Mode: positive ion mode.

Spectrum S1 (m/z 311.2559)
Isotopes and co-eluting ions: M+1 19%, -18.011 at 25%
95.0851; 100% (C7H11+)
81.0695; 83% (C6H9+)
109.1006; 53% (C8H13+)
147.1159; 51% (C11H15+)
99.0799; 49% (C6H11O+)
279.2300; 43% (C18H31O2+)
85.1008; 38% (C6H13+)
113.0954; 36% (C7H13O+)
133.1004; 34% (C10H13+)
121.1005; 32% (C9H13+)
123.1161; 28% (C9H15+)
107.0849; 27% (C8H11+)
261.2196; 27% (C18H29O+)
135.1160; 27% (C10H15+)
149.1315; 25% (C11H17+)
243.2092; 24% (C18H27+)
97.1007; 22% (C7H13+)
93.0694; 20% (C7H9+)
173.1313; 20%
209.1158; 19%
163.1469; 19% (C12H19+)
83.0851; 18% (C6H11+)
137.1315; 17% (C10H17+)
165.1263; 17% (C11H17O+)
125.0954; 17% (C8H13O+)
131.0848; 15% (C10H11+)
167.1419; 15% (C11H19O+)
153.1265; 15% (C10H17O+)
Interpretation: Composition C19H35O3+; not identified further. Possibly formed in the source. (p = 1.00). Eluted at 2.1 min. Collision energy 27.

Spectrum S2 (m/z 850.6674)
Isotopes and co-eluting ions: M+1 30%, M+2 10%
184.0720; 100% (C5H15NO4P+)
521.3392; 29% (C30H50O5P+)
104.1064; 26% (C5H14NO+)
520.3358; 24% (C26H51NO7P+)
185.0755; 12%
503.3294; 7%
502.3259; 5% (C26H49NO6P+)
Interpretation: Level 3: PC O-42:5 | C50H92NO7P | [M+H]+. Sum composition; the individual chains are not resolved. Eluted at 2.7 min. Collision energy 27.

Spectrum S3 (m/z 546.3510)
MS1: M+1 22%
184.0720; 100% (C5H15NO4P+)
207.9966; 6%
Interpretation: Composition C28H53NO7P+; not identified further. (p = 0.99). Eluted at 2.7 min. Collision energy 27.

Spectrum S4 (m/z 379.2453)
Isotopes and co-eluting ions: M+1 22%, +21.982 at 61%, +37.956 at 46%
85.0643; 100% (C5H9O+)
153.0900; 76% (C9H13O2+)
127.0745; 73% (C7H11O2+)
171.1002; 50% (C9H15O3+)
125.0953; 35% (C8H13O+)
111.0798; 31% (C7H11O+)
133.1002; 24% (C10H13+)
107.0848; 23% (C8H11+)
109.0641; 22% (C7H9O+)
149.0951; 18% (C10H13O+)
91.0384; 16% (C3H7O3+)
123.0794; 15% (C8H11O+)
85.0277; 15% (C4H5O2+)
81.0694; 14% (C6H9+)
83.0485; 13% (C5H7O+)
93.0693; 13% (C7H9+)
79.0537; 11% (C6H7+)
141.0900; 11% (C8H13O2+)
97.0641; 9% (C6H9O+)
135.0790; 9% (C9H11O+)
89.0592; 8%
99.0798; 8% (C6H11O+)
95.0849; 8% (C7H11+)
213.1461; 7% (C12H21O3+)
169.8926; 6%
97.1002; 6% (C7H13+)
174.8618; 5%
108.0208; 5%
Interpretation: Ion C22H35O5+, likely [M+H]+ of C22H34O5; structure open. (p = 0.92). Eluted at 2.9 min. Collision energy 27.

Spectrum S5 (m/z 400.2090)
341.1721; 100% (C21H25O4+)
299.1618; 56% (C19H23O3+)
338.3392; 33%
85.0279; 26% (C4H5O2+)
383.1824; 7% (C23H27O5+)
341.2651; 4%
Interpretation: Ion C23H30NO5+, likely [M+NH4]+ of C23H26O5; structure open. (p = 0.97). Eluted at 2.9 min. Collision energy 27.
Candidates for C23H26O5 [M+NH4]+, with the chance of each: CC(=O)Oc1c2c(c3ccc4c(c3c1OC(C)=O)CCCC4(C)C)OCC2C (0.21); CC(=O)Oc1c2c(c3ccc4c(c3c1OC(C)=O)CCCC4(C)C)OC(C)C2 (0.12); something else (0.67)

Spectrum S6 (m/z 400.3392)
85.0280; 100% (C4H5O2+)
400.3397; 92% (C23H46NO4+ precursor)
338.3393; 28% (C22H44NO+)
341.2661; 17% (C20H37O4+)
341.1723; 13%
299.1617; 8%
239.2352; 4% (C16H31O+)
Interpretation: Composition C23H46NO4+; not identified further. (p = 1.00). Eluted at 3.0 min. Collision energy 27.

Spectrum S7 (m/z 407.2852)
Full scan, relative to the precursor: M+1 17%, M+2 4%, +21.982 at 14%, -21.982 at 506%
407.2851; 100% (C21H40N2NaO4+ precursor)
169.0573; 13% (C5H10N2NaO3+)
152.0309; 8% (C5H7NNaO3+)
151.0468; 8% (C5H8N2NaO2+)
390.2589; 7%
123.0521; 2% (C4H8N2NaO+)
362.2637; 1%
124.0362; 1% (C4H7NNaO2+)
153.0150; 1%
163.1106; 1%
Interpretation: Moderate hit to Gln-C16:0, CCCCCCCCCCCCCCCC(=O)NC(CCC(N)=O)C(=O)O; C21H40N2O4 as [M+Na]+. The formula is firmer than the structure. Branching and double-bond position are not determined by this spectrum. Eluted at 3.1 min. Collision energy 27.

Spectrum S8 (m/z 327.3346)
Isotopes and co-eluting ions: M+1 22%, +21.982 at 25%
310.3081; 100% (C20H40NO+)
327.3344; 24% (C20H43N2O+ precursor)
148.8405; 5%
Interpretation: Ion C20H43N2O+, likely [M+H]+ of C20H42N2O; structure open. Likely class: Fatty Acyls. (p = 0.98). Eluted at 3.1 min. Collision energy 27.
Candidates for C20H42N2O [M+H]+, with the chance of each: palmitoylputrescine, CCCCCCCCCCCCCCCC(=O)NCCCCN (0.12); something else (0.88)

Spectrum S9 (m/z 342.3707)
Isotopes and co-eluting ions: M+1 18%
342.3705; 100% (C22H48NO+ precursor)
230.2459; 2% (C14H32NO+)
174.1842; 1% (C10H24NO+)
133.1005; 1%
Interpretation: Composition C22H48NO+; not identified further. (p = 0.98). Eluted at 3.2 min. Collision energy 27.
Candidates for C22H48NO [M]+, with the chance of each: dodecyl-(8-hydroxyoctyl)-dimethylazanium, CCCCCCCCCCCC[N+](C)(C)CCCCCCCCO (0.30); something else (0.70)

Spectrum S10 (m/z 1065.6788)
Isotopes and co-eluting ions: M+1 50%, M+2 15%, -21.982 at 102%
485.2604; 100%
544.3335; 95%
146.9808; 35% (C2H5NaO4P+)
339.2869; 14%
86.0959; 9% (C5H12N+)
Interpretation: Composition C52H104N2NaO14P2+; not identified further. Likely class: Glycerophospholipids. (p = 0.96). Eluted at 3.2 min. Collision energy 27.

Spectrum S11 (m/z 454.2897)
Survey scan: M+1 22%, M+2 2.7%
313.2713; 100% (C19H37O3+)
282.2769; 7% (C18H36NO+)
155.0093; 5% (C3H8O5P+)
Interpretation: Lipid LPE 16:0 (C21H44NO7P, [M+H]+), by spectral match. Branching and the place of the chain on the backbone are not determined. Eluted at 3.3 min. Collision energy 27.

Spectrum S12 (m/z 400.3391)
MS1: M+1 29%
85.0279; 100% (C4H5O2+)
400.3392; 91% (C23H46NO4+ precursor)
341.2660; 17% (C20H37O4+)
239.2350; 6% (C16H31O+)
338.3393; 6% (C22H44NO+)
Interpretation: Composition C23H46NO4+; not identified further. Likely class: Fatty Acyls. (p = 1.00). Eluted at 3.4 min. Collision energy 27.

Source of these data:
Organism: Helicoverpa armigera
MS platform: Thermo Fusion Tribrid Orbitrap
Run details: time: mid response (12-24 h); medium: artificial diet; material: whole larvae; method: positive mode; treatment: artificial diet with rCanPI-7 protease inhibitor; sample source: Mid
Project: Metabolic and Lipidomic Trade-offs in Helicoverpa armigera: Dynamics Under Plant Protease Inhibitor-Induced Stress
Repository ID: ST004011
